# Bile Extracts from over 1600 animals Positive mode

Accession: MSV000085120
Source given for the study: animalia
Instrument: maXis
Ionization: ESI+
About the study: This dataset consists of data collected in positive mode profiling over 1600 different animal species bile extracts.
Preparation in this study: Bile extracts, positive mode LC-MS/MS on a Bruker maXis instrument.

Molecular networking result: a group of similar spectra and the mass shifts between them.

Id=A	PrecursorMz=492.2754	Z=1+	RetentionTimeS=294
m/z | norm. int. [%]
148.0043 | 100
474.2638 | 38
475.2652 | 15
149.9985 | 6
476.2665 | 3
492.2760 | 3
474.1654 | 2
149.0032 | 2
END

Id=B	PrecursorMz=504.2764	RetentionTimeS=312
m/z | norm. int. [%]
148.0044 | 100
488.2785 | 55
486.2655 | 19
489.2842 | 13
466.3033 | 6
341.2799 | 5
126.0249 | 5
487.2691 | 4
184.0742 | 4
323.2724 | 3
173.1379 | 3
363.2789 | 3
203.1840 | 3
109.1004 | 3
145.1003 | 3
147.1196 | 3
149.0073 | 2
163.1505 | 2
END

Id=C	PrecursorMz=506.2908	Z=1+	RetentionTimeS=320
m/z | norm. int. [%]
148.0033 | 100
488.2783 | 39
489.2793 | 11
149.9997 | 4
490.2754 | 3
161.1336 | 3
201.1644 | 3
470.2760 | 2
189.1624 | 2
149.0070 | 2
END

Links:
A to C: +14.0154, +CH2
B to C: +2.0144, +H2

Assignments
C: [M+Na]+, C26H45NO5S, CC(CCC(=O)NCCS(=O)(=O)O)C1CCC2C3CCC4CC(O)CCC4(C)C3CCC12C, Taurolithocholic acid [level 2] The spectrum does not separate it from CC(CCC(=O)NCCS(=O)(=O)O)C1CCC2C3CCC4CCCCC4(C)C3CC(O)C12C.
A: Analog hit: (((3a,23R)-3,23-dihydroxy-24-oxocholan-24-yl)amino)ethanesulfonic acid | CC(CC(O)C(=O)NCCS(=O)(=O)O)C1CCC2C3CCC4CC(O)CCC4(C)C3CCC12C | [M+Na]+ | delta -30.0106 | -CH2O. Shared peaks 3, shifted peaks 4. Formula C25H43NO5S, [M+Na]+.
B: C -H2, so C26H43NO5S as [M+Na]+; structure inferred from the neighbour only. Most simply two fewer hydrogens (one more ring or double bond), position undetermined.
